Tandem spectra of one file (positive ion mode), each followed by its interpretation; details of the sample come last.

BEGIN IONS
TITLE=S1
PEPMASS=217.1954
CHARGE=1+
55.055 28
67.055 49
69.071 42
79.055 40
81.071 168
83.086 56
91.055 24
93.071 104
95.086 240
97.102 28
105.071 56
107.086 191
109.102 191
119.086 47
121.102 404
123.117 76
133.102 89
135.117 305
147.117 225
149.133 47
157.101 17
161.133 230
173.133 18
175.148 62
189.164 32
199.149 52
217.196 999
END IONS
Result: Ion formula C16H25+; adduct and structure open. Estimated probability 1.00. Retention 5.6 min.
Fragment ions: m/z 217.196 C16H25+ precursor; m/z 189.164 C14H21+ (C2H4 lost); m/z 175.148 C13H19+ (C3H6 lost); m/z 173.133 C13H17+ (C3H8 lost); m/z 161.133 C12H17+ (C4H8 lost); m/z 149.133 C11H17+ (C5H8 lost); m/z 147.117 C11H15+ (C5H10 lost); m/z 135.117 C10H15+ (C6H10 lost); m/z 133.102 C10H13+ (C6H12 lost); m/z 123.117 C9H15+ (C7H10 lost); m/z 121.102 C9H13+ (C7H12 lost); m/z 119.086 C9H11+ (C7H14 lost); m/z 109.102 C8H13+; m/z 107.086 C8H11+; m/z 105.071 C8H9+; m/z 97.102 C7H13+; m/z 95.086 C7H11+; m/z 93.071 C7H9+; m/z 91.055 C7H7+; m/z 83.086 C6H11+; m/z 81.071 C6H9+; m/z 79.055 C6H7+; m/z 69.071 C5H9+; m/z 67.055 C5H7+; m/z 55.055 C4H7+

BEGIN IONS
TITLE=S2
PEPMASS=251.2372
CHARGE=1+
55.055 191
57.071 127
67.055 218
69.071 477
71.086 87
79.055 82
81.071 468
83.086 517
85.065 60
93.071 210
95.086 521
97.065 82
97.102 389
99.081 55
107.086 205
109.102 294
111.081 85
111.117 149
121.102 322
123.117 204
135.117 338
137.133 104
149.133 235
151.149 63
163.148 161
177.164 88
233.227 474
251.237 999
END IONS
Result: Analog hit: FA 18:1 | [M+H-H2O]+ | delta -14.0157 | -CH2. 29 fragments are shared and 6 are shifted. That gives C17H31O+. Retention 5.5 min.
Fragment ions: m/z 251.237 C17H31O+ precursor; m/z 233.227 C17H29+ (H2O lost); m/z 177.164 C13H21+ (C4H10O lost); m/z 163.148 C12H19+ (C5H12O lost); m/z 151.149 C11H19+; m/z 149.133 C11H17+; m/z 137.133 C10H17+; m/z 135.117 C10H15+; m/z 123.117 C9H15+; m/z 121.102 C9H13+; m/z 111.117 C8H15+; m/z 111.081 C7H11O+; m/z 109.102 C8H13+; m/z 107.086 C8H11+; m/z 99.081 C6H11O+; m/z 97.102 C7H13+; m/z 97.065 C6H9O+; m/z 95.086 C7H11+; m/z 93.071 C7H9+; m/z 85.065 C5H9O+; m/z 83.086 C6H11+; m/z 81.071 C6H9+; m/z 79.055 C6H7+; m/z 71.086 C5H11+; m/z 69.071 C5H9+; m/z 67.055 C5H7+; m/z 57.071 C4H9+; m/z 55.055 C4H7+

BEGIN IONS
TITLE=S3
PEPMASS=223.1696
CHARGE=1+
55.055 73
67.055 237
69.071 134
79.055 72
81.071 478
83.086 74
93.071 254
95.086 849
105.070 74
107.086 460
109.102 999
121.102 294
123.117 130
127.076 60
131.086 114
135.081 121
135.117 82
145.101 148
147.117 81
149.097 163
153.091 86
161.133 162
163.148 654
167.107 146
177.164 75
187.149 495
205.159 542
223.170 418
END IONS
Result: Ion formula C14H23O2+; adduct and structure open. Estimated probability 1.00. Retention 5.6 min.
Fragment ions: m/z 223.170 C14H23O2+ precursor; m/z 205.159 C14H21O+ (H2O lost); m/z 187.149 C14H19+ (2 H2O lost); m/z 177.164 C13H21+ (CH2O2 lost); m/z 167.107 C10H15O2+ (C4H8 lost); m/z 163.148 C12H19+ (C2H4O2 lost); m/z 161.133 C12H17+ (C2H6O2 lost); m/z 153.091 C9H13O2+ (C5H10 lost); m/z 149.097 C10H13O+ (C4H10O lost); m/z 147.117 C11H15+ (C3H8O2 lost); m/z 145.101 C11H13+ (C3H10O2 lost); m/z 135.117 C10H15+ (C4H8O2 lost); m/z 135.081 C9H11O+ (C5H12O lost); m/z 127.076 C7H11O2+ (C7H12 lost); m/z 123.117 C9H15+; m/z 121.102 C9H13+; m/z 109.102 C8H13+; m/z 107.086 C8H11+; m/z 105.070 C8H9+; m/z 95.086 C7H11+; m/z 93.071 C7H9+; m/z 83.086 C6H11+; m/z 81.071 C6H9+; m/z 79.055 C6H7+; m/z 69.071 C5H9+; m/z 67.055 C5H7+; m/z 55.055 C4H7+

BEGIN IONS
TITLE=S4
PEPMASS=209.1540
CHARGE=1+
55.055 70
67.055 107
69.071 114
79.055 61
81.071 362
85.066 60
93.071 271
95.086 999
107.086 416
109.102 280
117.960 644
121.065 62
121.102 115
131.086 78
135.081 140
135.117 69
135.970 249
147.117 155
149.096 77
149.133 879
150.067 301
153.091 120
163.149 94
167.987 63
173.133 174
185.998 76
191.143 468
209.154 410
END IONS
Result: Ion formula C13H21O2+; adduct and structure open. Estimated probability 1.00. Retention 5.6 min.
Fragment ions: m/z 209.154 C13H21O2+ precursor; m/z 191.143 C13H19O+ (H2O lost); m/z 173.133 C13H17+ (2 H2O lost); m/z 163.149 C12H19+ (CH2O2 lost); m/z 153.091 C9H13O2+ (C4H8 lost); m/z 149.133 C11H17+ (C2H4O2 lost); m/z 149.096 C10H13O+ (C3H8O lost); m/z 147.117 C11H15+ (C2H6O2 lost); m/z 135.117 C10H15+ (C3H6O2 lost); m/z 135.081 C9H11O+ (C4H10O lost); m/z 131.086 C10H11+ (C3H10O2 lost); m/z 121.102 C9H13+ (C4H8O2 lost); m/z 121.065 C8H9O+ (C5H12O lost); m/z 109.102 C8H13+; m/z 107.086 C8H11+; m/z 95.086 C7H11+; m/z 93.071 C7H9+; m/z 85.066 C5H9O+; m/z 81.071 C6H9+; m/z 79.055 C6H7+; m/z 69.071 C5H9+; m/z 67.055 C5H7+; m/z 55.055 C4H7+

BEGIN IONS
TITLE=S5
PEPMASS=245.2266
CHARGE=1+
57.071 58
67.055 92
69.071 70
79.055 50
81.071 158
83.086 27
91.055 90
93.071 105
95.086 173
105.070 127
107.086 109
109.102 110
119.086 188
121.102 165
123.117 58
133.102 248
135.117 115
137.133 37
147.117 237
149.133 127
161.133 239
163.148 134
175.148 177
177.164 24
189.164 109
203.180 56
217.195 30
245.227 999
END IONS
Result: Ion formula C18H29+; adduct and structure open. Estimated probability 1.00. Retention 5.4 min.
Fragment ions: m/z 245.227 C18H29+ precursor; m/z 217.195 C16H25+ (C2H4 lost); m/z 203.180 C15H23+ (C3H6 lost); m/z 189.164 C14H21+ (C4H8 lost); m/z 177.164 C13H21+ (C5H8 lost); m/z 175.148 C13H19+ (C5H10 lost); m/z 163.148 C12H19+ (C6H10 lost); m/z 161.133 C12H17+ (C6H12 lost); m/z 149.133 C11H17+ (C7H12 lost); m/z 147.117 C11H15+ (C7H14 lost); m/z 137.133 C10H17+; m/z 135.117 C10H15+; m/z 133.102 C10H13+; m/z 123.117 C9H15+; m/z 121.102 C9H13+; m/z 119.086 C9H11+; m/z 109.102 C8H13+; m/z 107.086 C8H11+; m/z 105.070 C8H9+; m/z 95.086 C7H11+; m/z 93.071 C7H9+; m/z 91.055 C7H7+; m/z 83.086 C6H11+; m/z 81.071 C6H9+; m/z 79.055 C6H7+; m/z 69.071 C5H9+; m/z 67.055 C5H7+; m/z 57.071 C4H9+

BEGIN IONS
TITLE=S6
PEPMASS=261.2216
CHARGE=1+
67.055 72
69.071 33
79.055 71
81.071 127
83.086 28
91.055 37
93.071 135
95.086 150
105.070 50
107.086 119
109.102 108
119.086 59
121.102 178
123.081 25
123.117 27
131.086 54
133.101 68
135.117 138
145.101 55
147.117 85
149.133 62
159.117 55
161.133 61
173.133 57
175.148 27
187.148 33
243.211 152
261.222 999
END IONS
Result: Ion formula C18H29O+; adduct and structure open. Class: Fatty Acyls. Estimated probability 1.00. Retention 5.6 min.
Fragment ions: m/z 261.222 C18H29O+ precursor; m/z 243.211 C18H27+ (H2O lost); m/z 187.148 C14H19+ (C4H10O lost); m/z 175.148 C13H19+ (C5H10O lost); m/z 173.133 C13H17+ (C5H12O lost); m/z 161.133 C12H17+; m/z 159.117 C12H15+; m/z 149.133 C11H17+; m/z 147.117 C11H15+; m/z 145.101 C11H13+; m/z 135.117 C10H15+; m/z 133.101 C10H13+; m/z 131.086 C10H11+; m/z 123.117 C9H15+; m/z 123.081 C8H11O+; m/z 121.102 C9H13+; m/z 119.086 C9H11+; m/z 109.102 C8H13+; m/z 107.086 C8H11+; m/z 105.070 C8H9+; m/z 95.086 C7H11+; m/z 93.071 C7H9+; m/z 91.055 C7H7+; m/z 83.086 C6H11+; m/z 81.071 C6H9+; m/z 79.055 C6H7+; m/z 69.071 C5H9+; m/z 67.055 C5H7+

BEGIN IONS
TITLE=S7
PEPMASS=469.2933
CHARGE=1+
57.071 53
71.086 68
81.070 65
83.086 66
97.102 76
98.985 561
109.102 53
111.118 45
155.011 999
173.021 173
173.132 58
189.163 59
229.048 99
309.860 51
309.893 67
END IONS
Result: [M+H]+ of LPG O-16:1, C22H45O8P. Estimated probability 0.90. Retention 5.5 min.
Fragment ions: m/z 229.048 C6H14O7P+; m/z 173.021 C3H10O6P+; m/z 155.011 C3H8O5P+; m/z 111.118 C8H15+; m/z 109.102 C8H13+; m/z 98.985 H4O4P+; m/z 97.102 C7H13+; m/z 83.086 C6H11+; m/z 81.070 C6H9+; m/z 71.086 C5H11+; m/z 57.071 C4H9+

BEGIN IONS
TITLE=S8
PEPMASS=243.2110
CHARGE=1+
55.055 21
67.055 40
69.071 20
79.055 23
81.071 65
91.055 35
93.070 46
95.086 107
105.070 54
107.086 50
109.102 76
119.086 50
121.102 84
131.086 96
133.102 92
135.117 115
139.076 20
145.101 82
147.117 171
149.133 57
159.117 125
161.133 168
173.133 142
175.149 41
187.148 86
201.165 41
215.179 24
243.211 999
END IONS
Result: Ion formula C18H27+; adduct and structure open. Estimated probability 1.00. Possibly an in-source product of S6. Retention 5.6 min.
Fragment ions: m/z 243.211 C18H27+ precursor; m/z 215.179 C16H23+ (C2H4 lost); m/z 201.165 C15H21+ (C3H6 lost); m/z 187.148 C14H19+ (C4H8 lost); m/z 175.149 C13H19+ (C5H8 lost); m/z 173.133 C13H17+ (C5H10 lost); m/z 161.133 C12H17+ (C6H10 lost); m/z 159.117 C12H15+ (C6H12 lost); m/z 149.133 C11H17+ (C7H10 lost); m/z 147.117 C11H15+ (C7H12 lost); m/z 145.101 C11H13+ (C7H14 lost); m/z 135.117 C10H15+; m/z 133.102 C10H13+; m/z 131.086 C10H11+; m/z 121.102 C9H13+; m/z 119.086 C9H11+; m/z 109.102 C8H13+; m/z 107.086 C8H11+; m/z 105.070 C8H9+; m/z 95.086 C7H11+; m/z 93.070 C7H9+; m/z 91.055 C7H7+; m/z 81.071 C6H9+; m/z 79.055 C6H7+; m/z 69.071 C5H9+; m/z 67.055 C5H7+; m/z 55.055 C4H7+

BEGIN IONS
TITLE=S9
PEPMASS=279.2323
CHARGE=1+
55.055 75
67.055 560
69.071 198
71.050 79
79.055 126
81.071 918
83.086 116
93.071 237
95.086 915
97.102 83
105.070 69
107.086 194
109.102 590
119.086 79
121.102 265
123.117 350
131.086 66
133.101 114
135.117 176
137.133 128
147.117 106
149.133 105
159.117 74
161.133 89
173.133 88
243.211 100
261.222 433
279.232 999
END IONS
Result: Ion formula C18H31O2+; adduct and structure open. Class: Fatty Acyls. May be an in-source fragment. Estimated probability 1.00. Retention 5.7 min.
Fragment ions: m/z 279.232 C18H31O2+ precursor; m/z 261.222 C18H29O+ (H2O lost); m/z 243.211 C18H27+ (2 H2O lost); m/z 161.133 C12H17+; m/z 149.133 C11H17+; m/z 147.117 C11H15+; m/z 137.133 C10H17+; m/z 135.117 C10H15+; m/z 133.101 C10H13+; m/z 131.086 C10H11+; m/z 123.117 C9H15+; m/z 121.102 C9H13+; m/z 119.086 C9H11+; m/z 109.102 C8H13+; m/z 107.086 C8H11+; m/z 105.070 C8H9+; m/z 97.102 C7H13+; m/z 95.086 C7H11+; m/z 93.071 C7H9+; m/z 83.086 C6H11+; m/z 81.071 C6H9+; m/z 79.055 C6H7+; m/z 71.050 C4H7O+; m/z 69.071 C5H9+; m/z 67.055 C5H7+; m/z 55.055 C4H7+

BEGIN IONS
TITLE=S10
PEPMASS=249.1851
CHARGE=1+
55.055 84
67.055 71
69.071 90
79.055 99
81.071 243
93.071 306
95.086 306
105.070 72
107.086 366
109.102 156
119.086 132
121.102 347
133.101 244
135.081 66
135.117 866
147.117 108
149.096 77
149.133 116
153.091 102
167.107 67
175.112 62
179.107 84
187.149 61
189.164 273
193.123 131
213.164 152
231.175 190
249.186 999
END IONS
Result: Ion formula C16H25O2+; adduct and structure open. Estimated probability 1.00. Retention 5.5 min.
Fragment ions: m/z 249.186 C16H25O2+ precursor; m/z 231.175 C16H23O+ (H2O lost); m/z 213.164 C16H21+ (2 H2O lost); m/z 193.123 C12H17O2+ (C4H8 lost); m/z 189.164 C14H21+ (C2H4O2 lost); m/z 187.149 C14H19+ (C2H6O2 lost); m/z 179.107 C11H15O2+ (C5H10 lost); m/z 175.112 C12H15O+ (C4H10O lost); m/z 167.107 C10H15O2+ (C6H10 lost); m/z 153.091 C9H13O2+ (C7H12 lost); m/z 149.133 C11H17+; m/z 149.096 C10H13O+; m/z 147.117 C11H15+; m/z 135.117 C10H15+; m/z 135.081 C9H11O+; m/z 133.101 C10H13+; m/z 121.102 C9H13+; m/z 119.086 C9H11+; m/z 109.102 C8H13+; m/z 107.086 C8H11+; m/z 105.070 C8H9+; m/z 95.086 C7H11+; m/z 93.071 C7H9+; m/z 81.071 C6H9+; m/z 79.055 C6H7+; m/z 69.071 C5H9+; m/z 67.055 C5H7+; m/z 55.055 C4H7+

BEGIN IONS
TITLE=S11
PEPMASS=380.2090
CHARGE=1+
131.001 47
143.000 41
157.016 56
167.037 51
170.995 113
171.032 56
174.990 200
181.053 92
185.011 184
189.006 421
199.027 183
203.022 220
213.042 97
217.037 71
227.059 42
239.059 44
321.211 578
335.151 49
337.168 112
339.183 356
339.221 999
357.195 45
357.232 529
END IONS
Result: Unknown. Retention 5.8 min.

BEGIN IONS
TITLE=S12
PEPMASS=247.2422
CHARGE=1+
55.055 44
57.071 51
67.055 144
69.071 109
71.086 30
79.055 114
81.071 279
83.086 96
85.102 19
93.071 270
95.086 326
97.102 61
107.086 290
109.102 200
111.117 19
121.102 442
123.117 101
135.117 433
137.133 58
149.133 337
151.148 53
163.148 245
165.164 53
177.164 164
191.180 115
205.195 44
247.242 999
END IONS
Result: Ion formula C18H31+; adduct and structure open. Estimated probability 1.00. Retention 5.8 min.
Fragment ions: m/z 247.242 C18H31+ precursor; m/z 205.195 C15H25+ (C3H6 lost); m/z 191.180 C14H23+ (C4H8 lost); m/z 177.164 C13H21+ (C5H10 lost); m/z 165.164 C12H21+ (C6H10 lost); m/z 163.148 C12H19+ (C6H12 lost); m/z 151.148 C11H19+ (C7H12 lost); m/z 149.133 C11H17+ (C7H14 lost); m/z 137.133 C10H17+; m/z 135.117 C10H15+; m/z 123.117 C9H15+; m/z 121.102 C9H13+; m/z 111.117 C8H15+; m/z 109.102 C8H13+; m/z 107.086 C8H11+; m/z 97.102 C7H13+; m/z 95.086 C7H11+; m/z 93.071 C7H9+; m/z 85.102 C6H13+; m/z 83.086 C6H11+; m/z 81.071 C6H9+; m/z 79.055 C6H7+; m/z 71.086 C5H11+; m/z 69.071 C5H9+; m/z 67.055 C5H7+; m/z 57.071 C4H9+; m/z 55.055 C4H7+

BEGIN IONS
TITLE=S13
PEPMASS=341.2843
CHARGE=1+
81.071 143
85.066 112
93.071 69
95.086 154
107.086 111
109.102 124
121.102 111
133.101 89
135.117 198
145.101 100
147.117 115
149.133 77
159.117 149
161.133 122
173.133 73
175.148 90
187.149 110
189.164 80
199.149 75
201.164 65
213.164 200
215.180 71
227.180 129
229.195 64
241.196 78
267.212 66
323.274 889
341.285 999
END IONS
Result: Ion formula C24H37O+; adduct and structure open. Class: Steroids and steroid derivatives. Estimated probability 1.00. Retention 5.5 min.
Possible structures (probability): CC(CCC=O)C1CCC2C3CCC4CC(O)CCC4(C)C3=CCC12C as [M+H-H2O]+, p=0.04; CC(=O)CCCC1CCC2C3CC=C4CC(O)CCC4(C)C3CCC12C as [M+H-H2O]+, p=0.03; Lithocholic acid, CC(CCC(=O)O)C1CCC2C3CCC4CC(O)CCC4(C)C3CCC12C as [M+H-2H2O]+, p=0.03; something else, p=0.90
Fragment ions: m/z 341.285 C24H37O+ precursor; m/z 323.274 C24H35+ (H2O lost); m/z 267.212 C20H27+ (C4H10O lost); m/z 241.196 C18H25+; m/z 229.195 C17H25+; m/z 227.180 C17H23+; m/z 215.180 C16H23+; m/z 213.164 C16H21+; m/z 201.164 C15H21+; m/z 199.149 C15H19+; m/z 189.164 C14H21+; m/z 187.149 C14H19+; m/z 175.148 C13H19+; m/z 173.133 C13H17+; m/z 161.133 C12H17+; m/z 159.117 C12H15+; m/z 149.133 C11H17+; m/z 147.117 C11H15+; m/z 145.101 C11H13+; m/z 135.117 C10H15+; m/z 133.101 C10H13+; m/z 121.102 C9H13+; m/z 109.102 C8H13+; m/z 107.086 C8H11+; m/z 95.086 C7H11+; m/z 93.071 C7H9+; m/z 85.066 C5H9O+; m/z 81.071 C6H9+

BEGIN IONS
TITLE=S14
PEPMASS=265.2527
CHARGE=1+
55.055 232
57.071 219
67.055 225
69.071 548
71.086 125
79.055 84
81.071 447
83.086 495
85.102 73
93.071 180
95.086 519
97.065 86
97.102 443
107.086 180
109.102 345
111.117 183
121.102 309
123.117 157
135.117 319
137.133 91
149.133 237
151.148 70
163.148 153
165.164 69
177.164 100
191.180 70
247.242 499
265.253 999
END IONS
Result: Ion formula C18H33O+; adduct and structure open. Class: Fatty Acyls. Estimated probability 1.00. Retention 5.8 min.
Fragment ions: m/z 265.253 C18H33O+ precursor; m/z 247.242 C18H31+ (H2O lost); m/z 191.180 C14H23+ (C4H10O lost); m/z 177.164 C13H21+ (C5H12O lost); m/z 165.164 C12H21+; m/z 163.148 C12H19+; m/z 151.148 C11H19+; m/z 149.133 C11H17+; m/z 137.133 C10H17+; m/z 135.117 C10H15+; m/z 123.117 C9H15+; m/z 121.102 C9H13+; m/z 111.117 C8H15+; m/z 109.102 C8H13+; m/z 107.086 C8H11+; m/z 97.102 C7H13+; m/z 97.065 C6H9O+; m/z 95.086 C7H11+; m/z 93.071 C7H9+; m/z 85.102 C6H13+; m/z 83.086 C6H11+; m/z 81.071 C6H9+; m/z 79.055 C6H7+; m/z 71.086 C5H11+; m/z 69.071 C5H9+; m/z 67.055 C5H7+; m/z 57.071 C4H9+; m/z 55.055 C4H7+

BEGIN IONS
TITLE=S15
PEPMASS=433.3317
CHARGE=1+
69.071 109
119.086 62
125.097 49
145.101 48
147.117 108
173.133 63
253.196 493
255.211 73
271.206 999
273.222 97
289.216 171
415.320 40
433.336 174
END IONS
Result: Ion formula C27H45O4+; adduct and structure open. Class: Prenol lipids. Estimated probability 1.00. Retention 5.5 min.
Fragment ions: m/z 433.336 C27H45O4+ precursor; m/z 415.320 C27H43O3+ (H2O lost); m/z 289.216 C19H29O2+; m/z 273.222 C19H29O+; m/z 271.206 C19H27O+; m/z 255.211 C19H27+; m/z 173.133 C13H17+; m/z 147.117 C11H15+; m/z 145.101 C11H13+; m/z 125.097 C8H13O+; m/z 119.086 C9H11+; m/z 69.071 C5H9+

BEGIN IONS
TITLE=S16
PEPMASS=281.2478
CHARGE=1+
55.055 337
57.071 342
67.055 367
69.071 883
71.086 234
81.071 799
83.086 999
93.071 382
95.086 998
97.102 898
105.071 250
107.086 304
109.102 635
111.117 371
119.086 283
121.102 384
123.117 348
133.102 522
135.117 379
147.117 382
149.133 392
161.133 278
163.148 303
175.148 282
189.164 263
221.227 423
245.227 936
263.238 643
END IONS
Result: Ion formula C18H33O2+; adduct and structure open. Class: Fatty Acyls. Estimated probability 1.00. Retention 5.4 min.
Fragment ions: m/z 263.238 C18H31O+ (H2O lost); m/z 245.227 C18H29+ (2 H2O lost); m/z 221.227 C16H29+ (C2H4O2 lost); m/z 163.148 C12H19+; m/z 149.133 C11H17+; m/z 147.117 C11H15+; m/z 135.117 C10H15+; m/z 133.102 C10H13+; m/z 123.117 C9H15+; m/z 121.102 C9H13+; m/z 119.086 C9H11+; m/z 111.117 C8H15+; m/z 109.102 C8H13+; m/z 107.086 C8H11+; m/z 105.071 C8H9+; m/z 97.102 C7H13+; m/z 95.086 C7H11+; m/z 93.071 C7H9+; m/z 83.086 C6H11+; m/z 81.071 C6H9+; m/z 71.086 C5H11+; m/z 69.071 C5H9+; m/z 67.055 C5H7+; m/z 57.071 C4H9+; m/z 55.055 C4H7+

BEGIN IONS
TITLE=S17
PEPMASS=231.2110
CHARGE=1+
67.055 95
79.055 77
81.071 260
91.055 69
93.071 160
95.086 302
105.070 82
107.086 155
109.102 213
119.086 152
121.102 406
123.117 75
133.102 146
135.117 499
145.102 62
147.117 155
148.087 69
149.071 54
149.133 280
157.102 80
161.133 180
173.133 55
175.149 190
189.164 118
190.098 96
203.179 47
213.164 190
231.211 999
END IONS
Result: Ion formula C17H27+; adduct and structure open. Estimated probability 1.00. Retention 5.7 min.
Possible structures for C17H28O [M+H-H2O]+ (probability): OC1(C2CCC3CCCCC3C2)C2CCCCC21, p=0.11; 8-(cyclohepten-1-yl)spiro[4.5]decan-8-ol, OC1(C2=CCCCCC2)CCC2(CCCC2)CC1, p=0.05; di(cycloocten-1-yl)methanol, OC(C1=CCCCCCC1)C1=CCCCCCC1, p=0.04; something else, p=0.80
Fragment ions: m/z 231.211 C17H27+ precursor; m/z 189.164 C14H21+ (C3H6 lost); m/z 175.149 C13H19+ (C4H8 lost); m/z 173.133 C13H17+ (C4H10 lost); m/z 161.133 C12H17+ (C5H10 lost); m/z 149.133 C11H17+ (C6H10 lost); m/z 147.117 C11H15+ (C6H12 lost); m/z 145.102 C11H13+ (C6H14 lost); m/z 135.117 C10H15+ (C7H12 lost); m/z 133.102 C10H13+ (C7H14 lost); m/z 123.117 C9H15+; m/z 121.102 C9H13+; m/z 119.086 C9H11+; m/z 109.102 C8H13+; m/z 107.086 C8H11+; m/z 105.070 C8H9+; m/z 95.086 C7H11+; m/z 93.071 C7H9+; m/z 91.055 C7H7+; m/z 81.071 C6H9+; m/z 79.055 C6H7+; m/z 67.055 C5H7+

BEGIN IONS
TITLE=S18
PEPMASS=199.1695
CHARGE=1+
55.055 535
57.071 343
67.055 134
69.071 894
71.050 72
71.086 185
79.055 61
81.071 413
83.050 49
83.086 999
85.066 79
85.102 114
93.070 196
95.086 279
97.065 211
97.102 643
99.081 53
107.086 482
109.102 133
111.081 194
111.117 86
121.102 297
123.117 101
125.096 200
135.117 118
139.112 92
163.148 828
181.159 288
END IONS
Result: Ion formula C12H23O2+; adduct and structure open. Estimated probability 1.00. Retention 5.8 min.
Possible structures (probability): 5-Dodecanolide, CCCCCCCC1CCCC(=O)O1 as [M+H]+, p=0.30; 3-hydroxylauric acid, CCCCCCCCCC(O)CC(=O)O as [M+H-H2O]+, p=0.03; something else, p=0.67
Fragment ions: m/z 181.159 C12H21O+ (H2O lost); m/z 163.148 C12H19+ (2 H2O lost); m/z 139.112 C9H15O+ (C3H8O lost); m/z 135.117 C10H15+ (C2H8O2 lost); m/z 125.096 C8H13O+ (C4H10O lost); m/z 123.117 C9H15+ (C3H8O2 lost); m/z 121.102 C9H13+ (C3H10O2 lost); m/z 111.117 C8H15+ (C4H8O2 lost); m/z 111.081 C7H11O+ (C5H12O lost); m/z 109.102 C8H13+ (C4H10O2 lost); m/z 107.086 C8H11+ (C4H12O2 lost); m/z 99.081 C6H11O+; m/z 97.102 C7H13+; m/z 97.065 C6H9O+; m/z 95.086 C7H11+; m/z 93.070 C7H9+; m/z 85.102 C6H13+; m/z 85.066 C5H9O+; m/z 83.086 C6H11+; m/z 83.050 C5H7O+; m/z 81.071 C6H9+; m/z 79.055 C6H7+; m/z 71.086 C5H11+; m/z 71.050 C4H7O+; m/z 69.071 C5H9+; m/z 67.055 C5H7+; m/z 57.071 C4H9+; m/z 55.055 C4H7+

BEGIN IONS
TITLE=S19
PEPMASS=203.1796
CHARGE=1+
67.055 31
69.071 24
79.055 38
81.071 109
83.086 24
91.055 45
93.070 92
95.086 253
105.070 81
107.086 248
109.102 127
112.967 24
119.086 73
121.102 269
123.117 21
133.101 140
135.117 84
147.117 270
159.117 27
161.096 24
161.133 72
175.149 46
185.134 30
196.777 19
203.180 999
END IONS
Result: Ion formula C15H23+; adduct and structure open. Estimated probability 1.00. Retention 5.7 min.
Fragment ions: m/z 203.180 C15H23+ precursor; m/z 175.149 C13H19+ (C2H4 lost); m/z 161.133 C12H17+ (C3H6 lost); m/z 159.117 C12H15+ (C3H8 lost); m/z 147.117 C11H15+ (C4H8 lost); m/z 135.117 C10H15+ (C5H8 lost); m/z 133.101 C10H13+ (C5H10 lost); m/z 123.117 C9H15+ (C6H8 lost); m/z 121.102 C9H13+ (C6H10 lost); m/z 119.086 C9H11+ (C6H12 lost); m/z 109.102 C8H13+ (C7H10 lost); m/z 107.086 C8H11+ (C7H12 lost); m/z 105.070 C8H9+ (C7H14 lost); m/z 95.086 C7H11+; m/z 93.070 C7H9+; m/z 91.055 C7H7+; m/z 83.086 C6H11+; m/z 81.071 C6H9+; m/z 79.055 C6H7+; m/z 69.071 C5H9+; m/z 67.055 C5H7+

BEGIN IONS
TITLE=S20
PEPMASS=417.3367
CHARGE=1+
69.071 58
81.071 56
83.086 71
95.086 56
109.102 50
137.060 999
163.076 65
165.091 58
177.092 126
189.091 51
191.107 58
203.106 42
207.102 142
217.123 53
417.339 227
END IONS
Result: Ion formula C27H45O3+; adduct and structure open. Estimated probability 0.99. Retention 5.8 min.
Fragment ions: m/z 417.339 C27H45O3+ precursor; m/z 217.123 C14H17O2+; m/z 207.102 C12H15O3+; m/z 191.107 C12H15O2+; m/z 189.091 C12H13O2+; m/z 177.092 C11H13O2+; m/z 165.091 C10H13O2+; m/z 163.076 C10H11O2+; m/z 137.060 C8H9O2+; m/z 109.102 C8H13+; m/z 95.086 C7H11+; m/z 83.086 C6H11+; m/z 81.071 C6H9+; m/z 69.071 C5H9+

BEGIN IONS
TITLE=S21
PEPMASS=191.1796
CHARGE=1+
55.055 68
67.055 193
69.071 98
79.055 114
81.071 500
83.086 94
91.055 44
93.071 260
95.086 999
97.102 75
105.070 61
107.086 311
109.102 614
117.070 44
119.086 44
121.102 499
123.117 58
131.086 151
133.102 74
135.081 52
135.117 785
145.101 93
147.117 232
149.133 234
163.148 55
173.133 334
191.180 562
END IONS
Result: Ion formula C14H23+; adduct and structure open. Estimated probability 1.00. Retention 5.6 min.
Fragment ions: m/z 191.180 C14H23+ precursor; m/z 163.148 C12H19+ (C2H4 lost); m/z 149.133 C11H17+ (C3H6 lost); m/z 147.117 C11H15+ (C3H8 lost); m/z 135.117 C10H15+ (C4H8 lost); m/z 133.102 C10H13+ (C4H10 lost); m/z 123.117 C9H15+ (C5H8 lost); m/z 121.102 C9H13+ (C5H10 lost); m/z 119.086 C9H11+ (C5H12 lost); m/z 109.102 C8H13+ (C6H10 lost); m/z 107.086 C8H11+ (C6H12 lost); m/z 105.070 C8H9+ (C6H14 lost); m/z 97.102 C7H13+ (C7H10 lost); m/z 95.086 C7H11+ (C7H12 lost); m/z 93.071 C7H9+ (C7H14 lost); m/z 91.055 C7H7+; m/z 83.086 C6H11+; m/z 81.071 C6H9+; m/z 79.055 C6H7+; m/z 69.071 C5H9+; m/z 67.055 C5H7+; m/z 55.055 C4H7+

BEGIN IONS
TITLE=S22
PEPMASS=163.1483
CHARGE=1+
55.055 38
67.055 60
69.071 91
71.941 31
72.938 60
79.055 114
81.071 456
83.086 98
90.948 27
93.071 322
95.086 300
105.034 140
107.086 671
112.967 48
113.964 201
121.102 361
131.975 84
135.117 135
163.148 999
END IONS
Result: Ion formula C12H19+; adduct and structure open. Estimated probability 0.99. Retention 5.5 min.
Fragment ions: m/z 163.148 C12H19+ precursor; m/z 135.117 C10H15+ (C2H4 lost); m/z 121.102 C9H13+ (C3H6 lost); m/z 107.086 C8H11+ (C4H8 lost); m/z 95.086 C7H11+ (C5H8 lost); m/z 93.071 C7H9+ (C5H10 lost); m/z 83.086 C6H11+ (C6H8 lost); m/z 81.071 C6H9+ (C6H10 lost); m/z 79.055 C6H7+ (C6H12 lost); m/z 69.071 C5H9+ (C7H10 lost); m/z 67.055 C5H7+ (C7H12 lost); m/z 55.055 C4H7+

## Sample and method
Source: Homo sapiens
Mass spectrometer: Q Exactive
Treatment: anti-inflammatory diet
Material: feces
Clinical group: rheumatoid arthritis
Extract: methanol-water (1:1)
Time: visit T2
Method: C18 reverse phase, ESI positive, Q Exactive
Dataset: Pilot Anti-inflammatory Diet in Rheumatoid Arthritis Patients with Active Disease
Tags: rheumatoid arthritis, diet
